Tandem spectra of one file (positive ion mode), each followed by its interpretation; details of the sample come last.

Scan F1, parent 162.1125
84.0439|29 C4H6NO+ (loss of C3H10O2)
85.0279|76 C4H5O2+ (loss of C3H11NO)
87.0438|2
98.0595|72 C5H8NO+ (loss of C2H8O2)
100.1115|5 C6H14N+ (loss of CH2O3)
102.0546|3
102.0908|65 C5H12NO+ (loss of C2H4O2)
103.0384|100 C4H7O3+ (loss of C3H9N)
116.0698|5 C5H10NO2+ (loss of C2H6O)
118.1222|3
162.1119|40 C7H16NO3+ precursor
Call: Composition C7H16NO3+; not identified further. Class: Organonitrogen compounds. It comes off at 1.8 min.

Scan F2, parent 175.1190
84.0802|6 C5H10N+ (loss of CH5N3O2)
88.0751|4
97.0754|8 C5H9N2+ (loss of CH6N2O2)
98.0594|10 C5H8NO+ (loss of CH7N3O)
112.0863|30 C5H10N3+ (loss of CH5NO2)
115.0860|4 C5H11N2O+ (loss of CH4N2O)
116.0700|100 C5H10NO2+ (loss of CH5N3)
130.0968|99 C5H12N3O+ (loss of CH3NO)
130.1201|2
158.0916|10 C6H12N3O2+ (loss of NH3)
175.1183|5 C6H15N4O2+ precursor
Call: C6H14N4O2, seen as [M+H]+; assigned to Arginine, NC(N)=NCCCC(N)C(=O)O. It comes off at 1.5 min.
Candidates for C6H14N4O2 [M+H]+, with the chance of each: Arginine, NC(N)=NCCCC(N)C(=O)O: 0.91; other: 0.09

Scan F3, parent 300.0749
85.0645|13 C5H9O+
86.0961|32 C5H12N+
90.0546|66 C3H8NO2+
95.0488|20 C6H7O+
98.0233|33 C4H4NO2+
116.0338|35 C4H6NO3+
124.0753|100 C7H10NO+
142.0858|51 C7H12NO2+
160.0964|10 C7H14NO3+
166.0859|10
184.0965|50
199.0708|8
202.1068|37 C9H16NO4+ (loss of H2O4S)
220.1176|10 C9H18NO5+ (loss of SO3)
Call: C9H18NO8S+; most likely C9H17NO8S as [M+H]+. No structure assigned. It comes off at 1.9 min.
Candidates for C9H17NO8S [M+H]+, with the chance of each: CC(C)(COS(=O)(=O)O)C(O)C(=O)NCCC(=O)O (in silico): 0.14; CC(C)(CO)C(OS(=O)(=O)O)C(=O)NCCC(=O)O (in silico): 0.04; CC(C)(CO)C(O)C(=O)NCCC(=O)OS(=O)(=O)O: 0.03; other: 0.79

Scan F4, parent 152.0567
80.0239|2
82.0396|4
93.0569|3
107.0348|7
107.0490|2
108.0804|14
109.0505|10 C4H5N4+ (loss of HNCO)
110.0345|75 C4H4N3O+ (loss of CH2N2)
128.0451|49
134.0458|10 C5H4N5+ (loss of H2O)
135.0299|69 C5H3N4O+ (loss of NH3)
136.0138|5
152.0565|100 C5H6N5O+ precursor
Call: Putatively guanine (C5H5N5O, [M+H]+): c1(=N)nc(O)c2nc[nH]c2[nH]1. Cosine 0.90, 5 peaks. It comes off at 1.9 min.

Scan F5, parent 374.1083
85.0282|6 C4H5O2+
95.0125|2
106.0285|17 C6H4NO+
113.0230|6 C5H5O3+
124.0390|87 C6H6NO2+
131.0336|4
141.0180|17 C6H5O4+
180.0652|19 C9H10NO3+
198.0758|100 C9H12NO4+
Call: C15H20NO10+; most likely C15H19NO10 as [M+H]+. No structure assigned. It comes off at 1.9 min.
Candidates for C15H19NO10 [M+H]+, with the chance of each: O=C(OCC(O)COC1OC(C(=O)O)C(O)C(O)C1O)c1cccnc1 (in silico): 0.15; O=C(OCC(CO)OC1OC(C(=O)O)C(O)C(O)C1O)c1cccnc1 (in silico): 0.06; other: 0.79

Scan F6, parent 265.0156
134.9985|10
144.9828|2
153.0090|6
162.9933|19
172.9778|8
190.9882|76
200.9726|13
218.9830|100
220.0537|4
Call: Not annotated. It comes off at 1.6 min.

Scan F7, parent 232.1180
84.0437|13 C4H6NO+
84.0803|63 C5H10N+
100.0389|5 C4H6NO2+
101.0230|6 C4H5O3+
102.0545|6 C4H8NO2+
128.0339|13 C5H6NO3+
140.0334|8
142.0857|31 C7H12NO2+ (loss of C3H6O3)
156.0058|5
172.0962|100 C8H14NO3+ (loss of C2H4O2)
232.1175|30 C10H18NO5+ precursor
Call: C10H18NO5+; most likely C10H17NO5 as [M+H]+. No structure assigned. It comes off at 1.8 min.

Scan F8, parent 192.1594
81.0694|9 C6H9+
86.0597|2
96.0803|6 C6H10N+ (loss of C3H12O3)
98.0959|100 C6H12N+ (loss of C3H10O3)
112.1121|2
114.0907|6 C6H12NO+ (loss of C3H10O2)
116.1064|17 C6H14NO+ (loss of C3H8O2)
138.1272|5 C9H16N+ (loss of 3 H2O)
156.1379|18 C9H18NO+ (loss of 2 H2O)
174.1486|33 C9H20NO2+ (loss of H2O)
192.1592|4 C9H22NO3+ precursor
Call: Level 3: C9H21NO3 | [M+H]+ | Triisopropanolamine or isomer | C(C(C)O)N(CC(C)O)CC(C)O. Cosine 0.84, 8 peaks. It comes off at 1.8 min.

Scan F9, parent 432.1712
85.0279|11 C4H5O2+
90.0544|100 C3H8NO2+
97.0278|5 C5H5O2+
127.0384|17 C6H7O3+
145.0489|6 C6H9O4+
Call: Ion formula probably C15H30NO13+. This ion alone may not settle the call. It comes off at 1.7 min.

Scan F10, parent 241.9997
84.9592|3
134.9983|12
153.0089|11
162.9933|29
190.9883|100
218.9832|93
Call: Unassigned. It comes off at 1.5 min.

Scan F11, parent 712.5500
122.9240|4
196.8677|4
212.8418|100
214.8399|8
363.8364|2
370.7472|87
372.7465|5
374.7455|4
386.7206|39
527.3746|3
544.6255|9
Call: No confident match or formula. It comes off at 1.6 min.

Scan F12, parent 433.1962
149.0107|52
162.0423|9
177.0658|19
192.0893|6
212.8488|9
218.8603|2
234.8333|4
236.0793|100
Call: No confident match or formula. It comes off at 1.6 min.

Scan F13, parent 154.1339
89.0163|4
95.0598|100 C5H7N2+ (loss of C3H9N)
125.9915|11
137.9999|5
154.1333|5 C8H16N3+ precursor
Call: C8H16N3+; most likely C8H15N3 as [M+H]+. No structure assigned. It comes off at 1.6 min.

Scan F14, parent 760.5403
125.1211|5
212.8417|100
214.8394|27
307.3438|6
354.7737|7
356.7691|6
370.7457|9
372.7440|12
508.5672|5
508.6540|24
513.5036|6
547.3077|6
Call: Unknown. It comes off at 1.6 min.

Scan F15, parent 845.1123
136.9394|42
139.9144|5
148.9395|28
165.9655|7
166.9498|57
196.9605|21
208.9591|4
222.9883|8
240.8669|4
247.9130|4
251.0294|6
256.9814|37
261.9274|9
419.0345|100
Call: Not annotated. It comes off at 1.7 min.

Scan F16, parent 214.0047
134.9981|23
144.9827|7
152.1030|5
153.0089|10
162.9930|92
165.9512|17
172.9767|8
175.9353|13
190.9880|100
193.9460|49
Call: Unassigned. It comes off at 1.4 min.

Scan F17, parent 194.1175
82.9326|7
107.0485|23 C7H7O+ (loss of C4H9NO)
118.9538|14
127.1031|6
135.0435|100 C8H7O2+ (loss of C3H9N)
147.9566|7
Call: Composition C11H16NO2+; not identified further. It comes off at 0.7 min.

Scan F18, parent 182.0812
91.0537|86 C7H7+ benzyl/tropylium
95.0487|50 C6H7O+ (loss of C3H5NO2)
103.0537|4 C8H7+ (loss of CH5NO3)
107.0486|5
109.0643|4
118.0646|5 C8H8N+ (loss of CH2O2 + H2O)
119.0486|97 C8H7O+ (loss of CH5NO2)
121.0643|2
123.0435|100 C7H7O2+ (loss of C2H5NO)
136.0752|91 C8H10NO+ tyrosine immonium
147.0436|12 C9H7O2+ (loss of H2O + NH3)
Call: Putatively Tyrosine (C9H11NO3, [M+H]+): NC(Cc1ccc(O)cc1)C(=O)O. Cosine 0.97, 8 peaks. It comes off at 1.9 min.

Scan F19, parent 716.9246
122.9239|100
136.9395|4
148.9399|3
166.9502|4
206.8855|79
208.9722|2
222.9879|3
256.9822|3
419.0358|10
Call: Not annotated. It comes off at 1.7 min.

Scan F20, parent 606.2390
119.0486|3
121.0643|2
123.0435|16 C7H7O2+
131.0698|6 C6H11O3+
136.0752|32 C8H10NO+
147.0436|4 C9H7O2+
165.0542|100 C9H9O3+
182.0807|44 C9H12NO3+
Call: Ion formula probably C26H40NO15+. It comes off at 1.9 min.

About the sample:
Organism or sample type: Sorghum bicolor
Mass spectrometer: Orbitrap Fusion
Run details: material: root; strain: accession PI29; method: HSS T3 reversed-phase LC, positive ESI, Orbitrap Fusion
Dataset: Sorghum Root Metabolomics
